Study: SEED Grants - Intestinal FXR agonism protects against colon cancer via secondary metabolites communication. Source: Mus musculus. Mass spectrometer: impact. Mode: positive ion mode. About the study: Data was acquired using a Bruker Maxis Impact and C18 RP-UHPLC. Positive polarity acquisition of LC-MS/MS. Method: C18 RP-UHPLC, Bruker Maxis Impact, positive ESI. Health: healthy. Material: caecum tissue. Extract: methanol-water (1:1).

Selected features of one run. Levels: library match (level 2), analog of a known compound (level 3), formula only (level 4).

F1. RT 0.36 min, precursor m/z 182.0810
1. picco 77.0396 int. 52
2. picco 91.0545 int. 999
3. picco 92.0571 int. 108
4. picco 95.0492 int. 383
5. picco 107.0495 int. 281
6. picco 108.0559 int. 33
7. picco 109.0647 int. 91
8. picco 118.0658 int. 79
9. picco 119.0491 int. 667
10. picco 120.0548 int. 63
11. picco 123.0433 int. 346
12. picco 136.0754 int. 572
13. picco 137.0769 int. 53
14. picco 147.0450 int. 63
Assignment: Characteristic ions: 91.0545 benzyl/tropylium. [M+H]+ of Tyrosine (C9H11NO3); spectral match. NC(Cc1ccc(O)cc1)C(=O)O

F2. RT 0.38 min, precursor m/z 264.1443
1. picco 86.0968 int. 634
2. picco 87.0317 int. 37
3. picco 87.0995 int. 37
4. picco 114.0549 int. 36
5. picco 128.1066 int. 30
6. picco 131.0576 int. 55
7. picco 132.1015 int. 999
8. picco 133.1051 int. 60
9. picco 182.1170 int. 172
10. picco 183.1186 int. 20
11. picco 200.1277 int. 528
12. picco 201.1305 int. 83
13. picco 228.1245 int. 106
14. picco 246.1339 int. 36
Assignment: Main product ions: 200.1277 C10H18NO3+, 182.1170 C10H16NO2+, 132.1015 C6H14NO2+, 86.0968 C5H12N+. C11H22NO6+; most likely C11H21NO6 as [M+H]+. No structure assigned. Class: Carboxylic acids and derivatives.
Ranked candidates for C11H21NO6 [M+H]+: CC(C)CC(NCC(=O)C(O)C(O)CO)C(=O)O 0.08 | CC(C)CC(NC1OC(CO)C(O)C1O)C(=O)O (in silico) 0.03 | CC(C)CC(NC(=O)CC(O)C(O)CO)C(=O)O (in silico) 0.03 | something else 0.86

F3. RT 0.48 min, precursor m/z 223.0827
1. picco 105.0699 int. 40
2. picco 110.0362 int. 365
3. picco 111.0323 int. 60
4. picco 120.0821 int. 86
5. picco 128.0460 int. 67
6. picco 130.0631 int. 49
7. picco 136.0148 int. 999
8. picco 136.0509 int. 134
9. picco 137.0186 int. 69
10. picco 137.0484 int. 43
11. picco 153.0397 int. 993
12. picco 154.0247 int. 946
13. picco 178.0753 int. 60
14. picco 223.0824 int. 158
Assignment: Main product ions: 154.0247 C5H4N3O3+, 153.0397 C5H5N4O2+. C9H11N4O3+; most likely C9H10N4O3 as [M+H]+. No structure assigned.

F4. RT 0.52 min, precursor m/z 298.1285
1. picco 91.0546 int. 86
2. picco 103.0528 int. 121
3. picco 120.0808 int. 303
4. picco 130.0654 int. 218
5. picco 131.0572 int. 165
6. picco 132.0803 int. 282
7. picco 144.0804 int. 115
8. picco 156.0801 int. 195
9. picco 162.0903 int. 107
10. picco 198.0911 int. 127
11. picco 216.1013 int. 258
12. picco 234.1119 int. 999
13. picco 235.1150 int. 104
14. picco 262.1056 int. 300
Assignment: Fragment formulas: 234.1119 C13H16NO3+, 216.1013 C13H14NO2+, 156.0801 C11H10N+, 132.0803 C9H10N+, 130.0654 C9H8N+, 120.0808 C8H10N+. C14H20NO6+; most likely C14H19NO6 as [M+H]+. No structure assigned. Class: Carboxylic acids and derivatives.
Ranked candidates for C14H19NO6 [M+H]+: O=C(O)C(Cc1ccccc1)NCC1(O)OCC(O)C1O 0.28 | O=CC(NC(Cc1ccccc1)C(=O)O)C(O)C(O)CO (in silico) 0.05 | O=C(O)C(Cc1ccccc1)N=CC(O)C(O)C(O)CO (in silico) 0.03 | something else 0.64

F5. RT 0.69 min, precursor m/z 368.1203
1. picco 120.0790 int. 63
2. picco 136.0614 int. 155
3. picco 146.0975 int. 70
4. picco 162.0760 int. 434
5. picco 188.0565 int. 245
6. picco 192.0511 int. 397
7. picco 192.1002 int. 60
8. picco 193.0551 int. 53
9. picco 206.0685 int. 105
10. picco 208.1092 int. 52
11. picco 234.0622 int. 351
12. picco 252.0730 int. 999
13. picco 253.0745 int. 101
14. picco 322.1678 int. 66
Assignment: Peaks explained: 252.0730 C9H10N5O4+, 234.0622 C9H8N5O3+, 192.0511 C7H6N5O2+, 188.0565 C8H6N5O+, 162.0760 C6H12NO4+, 136.0614 C5H6N5+. C14H18N5O7+; most likely C14H17N5O7 as [M+H]+. No structure assigned.
Ranked candidates for C14H17N5O7 [M+H]+: O=C(O)CC(Nc1ncnc2c1ncn2C1CC(O)C(CO)O1)C(=O)O (in silico) 0.21 | something else 0.79

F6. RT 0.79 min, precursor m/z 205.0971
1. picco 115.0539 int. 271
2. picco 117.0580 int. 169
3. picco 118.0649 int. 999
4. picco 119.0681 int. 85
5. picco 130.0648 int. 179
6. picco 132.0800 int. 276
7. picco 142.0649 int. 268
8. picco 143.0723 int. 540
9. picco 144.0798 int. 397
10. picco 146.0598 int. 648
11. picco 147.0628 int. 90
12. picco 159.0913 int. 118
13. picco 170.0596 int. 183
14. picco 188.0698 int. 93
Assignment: Main product ions: 146.0598 C9H8NO+, 118.0649 C8H8N+. Tryptophan, C11H12N2O2, [M+H]+, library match (level 2). SMILES NC(Cc1c[nH]c2ccccc12)C(=O)O

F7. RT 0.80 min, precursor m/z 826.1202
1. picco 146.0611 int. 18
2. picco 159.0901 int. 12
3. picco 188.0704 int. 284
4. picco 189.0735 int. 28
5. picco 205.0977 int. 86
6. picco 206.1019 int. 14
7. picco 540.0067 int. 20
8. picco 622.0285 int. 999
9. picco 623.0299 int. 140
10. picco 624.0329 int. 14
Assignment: Unassigned.

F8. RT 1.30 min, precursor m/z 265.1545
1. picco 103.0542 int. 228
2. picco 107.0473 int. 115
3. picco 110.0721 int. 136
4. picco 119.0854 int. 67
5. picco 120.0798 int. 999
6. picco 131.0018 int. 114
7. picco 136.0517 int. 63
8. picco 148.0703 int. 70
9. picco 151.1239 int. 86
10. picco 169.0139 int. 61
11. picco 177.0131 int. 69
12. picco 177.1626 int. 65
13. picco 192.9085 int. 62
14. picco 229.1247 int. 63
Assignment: Assigned ions: 177.1626 C13H21+, 120.0798 C8H10N+, 119.0854 C9H11+, 103.0542 C8H7+. C14H21N2O3+; most likely C14H20N2O3 as [M+H]+. No structure assigned.

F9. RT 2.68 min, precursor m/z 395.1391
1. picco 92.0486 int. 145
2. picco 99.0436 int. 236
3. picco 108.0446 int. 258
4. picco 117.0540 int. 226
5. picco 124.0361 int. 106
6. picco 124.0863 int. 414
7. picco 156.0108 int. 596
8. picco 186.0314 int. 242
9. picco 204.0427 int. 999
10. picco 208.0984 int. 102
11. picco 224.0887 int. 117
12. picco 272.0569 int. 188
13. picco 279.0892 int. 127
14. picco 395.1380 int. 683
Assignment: C17H23N4O5S+; most likely C17H22N4O5S as [M+H]+. No structure assigned.
Ranked candidates for C17H22N4O5S [M+H]+: Cc1cc(C)nc(NS(=O)(=O)c2ccc(NC3CC(O)C(CO)O3)cc2)n1 (in silico) 0.17 | something else 0.83

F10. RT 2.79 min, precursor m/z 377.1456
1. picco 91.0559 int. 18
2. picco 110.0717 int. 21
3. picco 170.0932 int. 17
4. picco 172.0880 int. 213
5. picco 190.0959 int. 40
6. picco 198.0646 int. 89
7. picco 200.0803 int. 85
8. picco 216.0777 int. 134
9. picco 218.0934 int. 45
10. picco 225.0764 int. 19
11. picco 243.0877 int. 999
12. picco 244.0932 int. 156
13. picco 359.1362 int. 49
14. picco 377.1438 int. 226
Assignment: Tentative: Riboflavin (C17H20N4O6, [M+H]+), Cc1cc2nc3c(O)nc(=O)nc-3n(CC(O)C(O)C(O)CO)c2cc1C, or a close isomer.

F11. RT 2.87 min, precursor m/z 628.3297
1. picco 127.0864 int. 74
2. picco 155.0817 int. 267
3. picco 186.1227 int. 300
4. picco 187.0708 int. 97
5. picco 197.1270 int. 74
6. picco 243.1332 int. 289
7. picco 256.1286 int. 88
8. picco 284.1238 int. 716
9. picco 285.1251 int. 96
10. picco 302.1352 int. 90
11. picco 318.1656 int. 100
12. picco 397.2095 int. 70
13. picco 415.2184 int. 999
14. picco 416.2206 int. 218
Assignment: Fragments: 415.2184 C18H31N4O7+, 284.1238 C12H18N3O5+, 186.1227 C8H16N3O2+. C27H46N7O10+; most likely C27H45N7O10 as [M+H]+. No structure assigned.
Ranked candidates for C27H45N7O10 [M+H]+: CCC(C)C(NC(=O)C(CCC(=O)O)NC(=O)CNC(=O)C1CCCN1C(=O)C(NC(=O)C(N)CC(N)=O)C(C)C)C(=O)O (in silico) 0.08 | CC(C)CC(NC(=O)C(CCC(=O)O)NC(=O)CNC(=O)C1CCCN1C(=O)C(NC(=O)C(N)CC(N)=O)C(C)C)C(=O)O (in silico) 0.03 | something else 0.89

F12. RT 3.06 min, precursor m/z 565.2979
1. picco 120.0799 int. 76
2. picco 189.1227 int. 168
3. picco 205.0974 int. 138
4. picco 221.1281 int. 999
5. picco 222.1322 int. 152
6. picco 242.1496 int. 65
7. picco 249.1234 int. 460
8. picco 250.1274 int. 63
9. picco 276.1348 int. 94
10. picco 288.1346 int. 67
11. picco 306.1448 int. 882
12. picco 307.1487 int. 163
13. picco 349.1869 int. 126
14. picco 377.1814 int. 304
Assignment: Fragment formulas: 306.1448 C15H20N3O4+, 221.1281 C12H17N2O2+. C26H41N6O8+; most likely C26H40N6O8 as [M+H]+. No structure assigned.

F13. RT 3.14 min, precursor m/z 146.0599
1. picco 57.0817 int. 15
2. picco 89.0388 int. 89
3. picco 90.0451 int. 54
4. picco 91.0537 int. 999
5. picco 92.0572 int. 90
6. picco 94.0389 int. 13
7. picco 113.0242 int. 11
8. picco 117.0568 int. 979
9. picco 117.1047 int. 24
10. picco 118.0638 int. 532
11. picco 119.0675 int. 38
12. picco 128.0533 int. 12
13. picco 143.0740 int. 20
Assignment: The ion is C9H8NO+.

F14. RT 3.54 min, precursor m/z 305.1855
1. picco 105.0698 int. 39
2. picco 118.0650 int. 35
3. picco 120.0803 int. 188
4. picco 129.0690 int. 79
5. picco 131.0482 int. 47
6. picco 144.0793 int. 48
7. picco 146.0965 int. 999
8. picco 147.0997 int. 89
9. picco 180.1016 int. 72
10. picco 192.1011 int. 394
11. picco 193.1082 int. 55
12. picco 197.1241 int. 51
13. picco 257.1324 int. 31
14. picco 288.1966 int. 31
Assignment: C17H25N2O3+; most likely C17H24N2O3 as [M+H]+. No structure assigned.
Ranked candidates for C17H24N2O3 [M+H]+: CC(NC(Cc1ccccc1)C(=O)O)C(=O)NC1CCCC1 (in silico) 0.18 | something else 0.82

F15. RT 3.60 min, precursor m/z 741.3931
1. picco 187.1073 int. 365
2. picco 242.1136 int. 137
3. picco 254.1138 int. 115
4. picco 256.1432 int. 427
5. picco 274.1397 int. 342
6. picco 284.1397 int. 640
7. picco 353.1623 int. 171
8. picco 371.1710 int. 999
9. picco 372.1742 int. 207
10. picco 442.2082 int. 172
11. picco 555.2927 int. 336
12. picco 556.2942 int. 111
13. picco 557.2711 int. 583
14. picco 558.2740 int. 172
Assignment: C36H53N8O9+; most likely C36H52N8O9 as [M+H]+. No structure assigned.
Ranked candidates for C36H52N8O9 [M+H]+: CCC(C)C(NC(=O)C(C)N)C(=O)N1CCCC1C(=O)NC(Cc1c[nH]c2ccccc12)C(=O)NC(CO)C(=O)N1CCCC1C(=O)NC(C)C(=O)O (in silico) 0.12 | something else 0.88

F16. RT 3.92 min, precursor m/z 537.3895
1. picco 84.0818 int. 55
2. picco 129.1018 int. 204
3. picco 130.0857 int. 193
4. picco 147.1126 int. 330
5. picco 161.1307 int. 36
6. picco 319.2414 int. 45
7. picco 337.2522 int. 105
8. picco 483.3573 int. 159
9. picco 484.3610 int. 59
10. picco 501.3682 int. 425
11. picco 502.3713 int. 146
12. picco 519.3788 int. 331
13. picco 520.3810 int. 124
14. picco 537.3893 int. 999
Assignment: Assigned ions: 519.3788 C30H51N2O5+, 501.3682 C30H49N2O4+, 147.1126 C6H15N2O2+. C30H53N2O6+; most likely C30H52N2O6 as [M+H]+. No structure assigned.

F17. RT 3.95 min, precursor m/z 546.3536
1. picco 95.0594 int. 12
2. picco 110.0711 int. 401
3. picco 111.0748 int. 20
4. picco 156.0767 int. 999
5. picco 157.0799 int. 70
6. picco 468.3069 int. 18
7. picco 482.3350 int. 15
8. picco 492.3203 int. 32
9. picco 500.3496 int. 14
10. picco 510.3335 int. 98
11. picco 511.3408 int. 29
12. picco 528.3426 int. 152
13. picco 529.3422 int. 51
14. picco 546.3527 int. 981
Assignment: Assigned ions: 528.3426 C30H46N3O5+, 510.3335 C30H44N3O4+, 156.0767 C6H10N3O2+, 110.0711 C5H8N3+. C30H48N3O6+; most likely C30H47N3O6 as [M+H]+. No structure assigned.
Ranked candidates for C30H47N3O6 [M+H]+: His-CA, CC(CCC(=O)NC(Cc1cnc[nH]1)C(=O)O)C1CCC2C3C(O)CC4CC(O)CCC4(C)C3CC(O)C12C 0.14 | His-bMCA, CC(CCC(=O)NC(Cc1cnc[nH]1)C(=O)O)C1CCC2C3C(O)C(O)C4CC(O)CCC4(C)C3CCC12C (in silico) 0.08 | something else 0.78

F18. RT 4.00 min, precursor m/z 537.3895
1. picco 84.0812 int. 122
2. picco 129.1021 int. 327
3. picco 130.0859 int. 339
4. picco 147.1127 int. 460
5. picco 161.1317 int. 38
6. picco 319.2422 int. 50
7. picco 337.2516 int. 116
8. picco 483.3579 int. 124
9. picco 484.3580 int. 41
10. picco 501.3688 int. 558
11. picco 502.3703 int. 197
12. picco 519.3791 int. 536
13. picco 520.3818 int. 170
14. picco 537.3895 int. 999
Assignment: Fragments: 519.3791 C30H51N2O5+, 501.3688 C30H49N2O4+, 147.1127 C6H15N2O2+, 130.0859 C6H12NO2+. The ion is C30H53N2O6+.

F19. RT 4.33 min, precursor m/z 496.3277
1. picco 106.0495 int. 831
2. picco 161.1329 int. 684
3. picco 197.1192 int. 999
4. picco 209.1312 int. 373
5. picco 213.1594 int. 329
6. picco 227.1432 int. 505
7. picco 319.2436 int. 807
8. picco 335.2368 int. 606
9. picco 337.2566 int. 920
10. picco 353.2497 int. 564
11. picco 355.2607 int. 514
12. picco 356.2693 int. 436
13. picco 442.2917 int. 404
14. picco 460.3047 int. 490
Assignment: Fragment formulas: 460.3047 C27H42NO5+, 335.2368 C24H31O+, 227.1432 C16H19O+, 209.1312 C16H17+, 161.1329 C12H17+, 106.0495 C3H8NO3+. The ion is C27H46NO7+.

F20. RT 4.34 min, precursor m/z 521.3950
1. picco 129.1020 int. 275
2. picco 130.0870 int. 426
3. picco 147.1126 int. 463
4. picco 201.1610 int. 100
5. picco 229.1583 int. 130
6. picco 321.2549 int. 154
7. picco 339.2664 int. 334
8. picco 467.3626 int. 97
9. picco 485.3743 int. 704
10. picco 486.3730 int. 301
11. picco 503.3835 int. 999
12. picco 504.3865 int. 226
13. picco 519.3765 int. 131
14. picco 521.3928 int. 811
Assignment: Fragment formulas: 503.3835 C30H51N2O4+, 485.3743 C30H49N2O3+. [M+H]+ of C30H52N2O5: Lys-DCA, CC(CCC(=O)NC(CCCCN)C(=O)O)C1CCC2C3CCC4CC(O)CCC4(C)C3CC(O)C12C, or an isomer much like it. Class: Steroids and steroid derivatives.
Ranked candidates for C30H52N2O5 [M+H]+: Lys-DCA, CC(CCC(=O)NC(CCCCN)C(=O)O)C1CCC2C3CCC4CC(O)CCC4(C)C3CC(O)C12C 0.15 | CC(CCC(=O)NCCCCC(N)C(=O)O)C1CCC2C3CCC4CC(O)CCC4(C)C3CC(O)C12C 0.03 | something else 0.82

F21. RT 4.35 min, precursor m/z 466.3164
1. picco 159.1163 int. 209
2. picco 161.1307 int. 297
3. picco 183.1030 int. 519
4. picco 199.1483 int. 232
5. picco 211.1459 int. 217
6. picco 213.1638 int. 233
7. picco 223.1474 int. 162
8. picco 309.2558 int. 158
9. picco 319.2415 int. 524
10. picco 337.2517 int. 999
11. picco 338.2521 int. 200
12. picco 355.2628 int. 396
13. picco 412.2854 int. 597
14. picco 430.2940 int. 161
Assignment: Main product ions: 412.2854 C26H38NO3+, 355.2628 C24H35O2+, 337.2517 C24H33O+, 319.2415 C24H31+. Level 2: glycohyocholic acid | C26H43NO6 | [M+H]+ | CC(CCC(=O)NCC(=O)O)C1CCC2C3C(O)C(O)C4CC(O)CCC4(C)C3CCC12C

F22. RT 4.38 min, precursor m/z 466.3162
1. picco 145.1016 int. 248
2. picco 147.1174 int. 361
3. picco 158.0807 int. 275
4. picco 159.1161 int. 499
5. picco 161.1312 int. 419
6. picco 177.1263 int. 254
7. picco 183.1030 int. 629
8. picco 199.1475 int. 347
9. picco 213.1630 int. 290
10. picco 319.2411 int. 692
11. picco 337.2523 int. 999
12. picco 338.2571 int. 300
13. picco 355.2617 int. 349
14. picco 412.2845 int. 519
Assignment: Fragments: 337.2523 C24H33O+, 319.2411 C24H31+. [M+H]+, C26H43NO6, CC(CCC(=O)NCC(=O)O)C1CCC2C3C(O)C(O)C4CC(O)CCC4(C)C3CCC12C, glycohyocholic acid [level 2]

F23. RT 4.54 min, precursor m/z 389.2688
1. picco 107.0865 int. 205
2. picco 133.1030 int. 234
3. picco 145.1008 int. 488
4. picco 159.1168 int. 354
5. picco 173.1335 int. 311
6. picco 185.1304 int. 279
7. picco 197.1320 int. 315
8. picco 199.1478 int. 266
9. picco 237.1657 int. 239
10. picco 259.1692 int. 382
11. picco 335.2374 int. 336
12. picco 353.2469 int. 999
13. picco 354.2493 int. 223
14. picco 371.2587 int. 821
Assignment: Main product ions: 371.2587 C24H35O3+, 353.2469 C24H33O2+, 335.2374 C24H31O+, 259.1692 C17H23O2+, 159.1168 C12H15+, 145.1008 C11H13+. The ion is C24H37O4+.
Ranked candidates: 3,12-Diketocholanic acid, CC(CCC(=O)O)C1CCC2C3CCC4CC(=O)CCC4(C)C3CC(=O)C12C as [M+H]+ 0.07 | 7-Ketodeoxycholic acid, CC(CCC(=O)O)C1CCC2C3C(=O)CC4CC(O)CCC4(C)C3CC(O)C12C as [M+H-H2O]+ 0.04 | 2b-Hydroxycholate, CC(CCC(=O)O)C1CCC2C3C(O)CC4CC(O)C(O)CC4(C)C3CC(O)C12C as [M+H-2H2O]+ 0.03 | CC(CCC(=O)O)C1CCC2C3C(O)C(O)C4CC(O)CCC4(C)C3CC(O)C12C as [M+H-2H2O]+ 0.03 | something else 0.83

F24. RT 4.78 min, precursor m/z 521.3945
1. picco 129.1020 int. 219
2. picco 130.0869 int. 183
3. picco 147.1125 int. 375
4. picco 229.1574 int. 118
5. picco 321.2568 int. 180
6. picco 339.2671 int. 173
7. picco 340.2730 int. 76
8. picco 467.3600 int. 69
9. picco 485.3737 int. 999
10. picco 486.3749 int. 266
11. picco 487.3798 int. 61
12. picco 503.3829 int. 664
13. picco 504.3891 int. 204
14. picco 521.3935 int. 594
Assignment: Assigned ions: 503.3829 C30H51N2O4+, 485.3737 C30H49N2O3+, 147.1125 C6H15N2O2+, 129.1020 C6H13N2O+. C30H52N2O5, seen as [M+H]+. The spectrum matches Lys-DCA, CC(CCC(=O)NC(CCCCN)C(=O)O)C1CCC2C3CCC4CC(O)CCC4(C)C3CC(O)C12C (MSI level 2). Alternative with the same formula: Lys-CDCA (CC(CCC(=O)NC(CCCCN)C(=O)O)C1CCC2C3C(O)CC4CC(O)CCC4(C)C3CCC12C).

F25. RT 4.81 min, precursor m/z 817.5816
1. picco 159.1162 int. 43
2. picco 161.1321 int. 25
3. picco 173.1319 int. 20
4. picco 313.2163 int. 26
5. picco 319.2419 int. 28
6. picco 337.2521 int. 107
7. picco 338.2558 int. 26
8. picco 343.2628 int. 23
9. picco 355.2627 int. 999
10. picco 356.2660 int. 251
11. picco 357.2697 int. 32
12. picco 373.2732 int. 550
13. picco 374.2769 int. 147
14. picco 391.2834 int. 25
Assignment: Main product ions: 373.2732 C24H37O3+, 355.2627 C24H35O2+, 337.2521 C24H33O+, 159.1162 C12H15+. The ion is C48H81O10+.
Ranked candidates for C24H40O5 [2M+H]+: cholic acid, CC(CCC(=O)O)C1CCC2C3C(O)CC4CC(O)CCC4(C)C3CC(O)C12C 0.30 | something else 0.70

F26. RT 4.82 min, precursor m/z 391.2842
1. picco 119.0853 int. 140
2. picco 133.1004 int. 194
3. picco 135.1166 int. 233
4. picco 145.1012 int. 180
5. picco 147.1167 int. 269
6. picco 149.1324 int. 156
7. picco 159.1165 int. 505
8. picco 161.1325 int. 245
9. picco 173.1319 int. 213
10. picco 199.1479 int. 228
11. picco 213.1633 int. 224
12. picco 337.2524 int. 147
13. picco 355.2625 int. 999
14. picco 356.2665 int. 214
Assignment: Fragment formulas: 355.2625 C24H35O2+, 159.1165 C12H15+, 147.1167 C11H15+. The ion is C24H39O4+.

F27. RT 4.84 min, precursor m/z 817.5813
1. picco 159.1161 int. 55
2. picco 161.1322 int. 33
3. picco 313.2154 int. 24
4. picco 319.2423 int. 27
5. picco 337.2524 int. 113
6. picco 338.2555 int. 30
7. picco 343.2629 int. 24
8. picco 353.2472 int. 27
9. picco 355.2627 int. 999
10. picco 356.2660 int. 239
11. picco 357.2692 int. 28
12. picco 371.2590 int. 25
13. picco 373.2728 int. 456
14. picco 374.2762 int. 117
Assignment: Fragment formulas: 373.2728 C24H37O3+, 355.2627 C24H35O2+. The ion is C48H81O10+. Class: Steroids and steroid derivatives.
Ranked candidates for C24H40O5 [2M+H]+: cholic acid, CC(CCC(=O)O)C1CCC2C3C(O)CC4CC(O)CCC4(C)C3CC(O)C12C 0.30 | something else 0.70

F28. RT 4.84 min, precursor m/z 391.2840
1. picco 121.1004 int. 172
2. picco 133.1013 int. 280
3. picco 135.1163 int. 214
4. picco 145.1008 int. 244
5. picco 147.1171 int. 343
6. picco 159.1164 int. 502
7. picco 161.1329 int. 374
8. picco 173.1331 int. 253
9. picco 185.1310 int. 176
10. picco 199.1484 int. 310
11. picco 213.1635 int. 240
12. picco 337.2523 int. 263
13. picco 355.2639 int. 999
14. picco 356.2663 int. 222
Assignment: Main product ions: 355.2639 C24H35O2+, 199.1484 C15H19+, 161.1329 C12H17+, 159.1164 C12H15+, 147.1171 C11H15+, 133.1013 C10H13+. The ion is C24H39O4+. May be an in-source fragment.

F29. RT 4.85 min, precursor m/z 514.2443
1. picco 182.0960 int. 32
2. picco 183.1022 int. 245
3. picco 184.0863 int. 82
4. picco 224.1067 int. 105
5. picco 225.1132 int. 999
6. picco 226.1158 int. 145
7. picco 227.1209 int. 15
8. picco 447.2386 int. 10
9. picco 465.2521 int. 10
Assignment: No annotation.

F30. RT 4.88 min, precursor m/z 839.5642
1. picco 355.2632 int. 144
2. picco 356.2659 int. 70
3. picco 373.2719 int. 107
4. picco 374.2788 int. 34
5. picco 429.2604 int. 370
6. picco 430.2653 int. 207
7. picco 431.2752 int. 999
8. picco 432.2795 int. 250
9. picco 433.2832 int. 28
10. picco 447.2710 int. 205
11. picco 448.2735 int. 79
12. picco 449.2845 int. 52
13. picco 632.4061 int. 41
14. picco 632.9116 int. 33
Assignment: Fragment formulas: 449.2845 C33H37O+, 447.2710 C24H40NaO6+, 431.2752 C24H40NaO5+, 429.2604 C24H38NaO5+, 373.2719 C22H38NaO3+, 355.2632 C24H35O2+. The ion is C48H80NaO10+.

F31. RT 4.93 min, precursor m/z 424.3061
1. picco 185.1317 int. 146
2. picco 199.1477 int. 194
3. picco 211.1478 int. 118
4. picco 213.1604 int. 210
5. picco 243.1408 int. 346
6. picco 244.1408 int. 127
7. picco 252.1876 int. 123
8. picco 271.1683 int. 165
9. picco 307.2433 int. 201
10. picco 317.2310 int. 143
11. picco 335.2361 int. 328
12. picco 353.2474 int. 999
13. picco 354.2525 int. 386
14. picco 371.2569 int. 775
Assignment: Fragments: 371.2569 C24H35O3+, 353.2474 C24H33O2+. C24H42NO5+; most likely C24H38O5 as [M+NH4]+. No structure assigned. Class: Steroids and steroid derivatives.
Ranked candidates for C24H38O5 [M+NH4]+: 7-Ketodeoxycholic acid, CC(CCC(=O)O)C1CCC2C3C(=O)CC4CC(O)CCC4(C)C3CC(O)C12C 0.28 | 3-alpha-7-beta-12-keto, CC(CCC(=O)O)C1CCC2C3C(O)CC4CC(O)CCC4(C)C3CC(=O)C12C 0.18 | 3beta,7alpha,12alpha-Trihydroxychol-5-en-24-oic Acid, CC(CCC(=O)O)C1CCC2C3C(O)C=C4CC(O)CCC4(C)C3CC(O)C12C 0.03 | 3-Dehydrocholic acid, CC(CCC(=O)O)C1CCC2C3C(O)CC4CC(=O)CCC4(C)C3CC(O)C12C 0.03 | something else 0.48

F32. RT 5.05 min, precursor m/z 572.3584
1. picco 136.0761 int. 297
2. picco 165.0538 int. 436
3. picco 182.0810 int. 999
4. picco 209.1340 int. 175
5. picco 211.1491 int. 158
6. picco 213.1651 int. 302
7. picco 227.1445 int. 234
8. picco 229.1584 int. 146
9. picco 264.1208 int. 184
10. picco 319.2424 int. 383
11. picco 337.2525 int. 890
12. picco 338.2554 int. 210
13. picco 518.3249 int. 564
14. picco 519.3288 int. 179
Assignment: Peaks explained: 337.2525 C24H33O+, 182.0810 C9H12NO3+. Level 2: Tyr-CA | C33H49NO7 | [M+H]+ | CC(CCC(=O)NC(Cc1ccc(O)cc1)C(=O)O)C1CCC2C3C(O)CC4CC(O)CCC4(C)C3CC(O)C12C

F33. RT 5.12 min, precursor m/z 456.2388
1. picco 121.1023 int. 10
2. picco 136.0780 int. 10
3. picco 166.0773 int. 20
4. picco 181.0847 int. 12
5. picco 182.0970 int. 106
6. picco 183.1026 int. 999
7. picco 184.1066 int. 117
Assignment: Unknown.
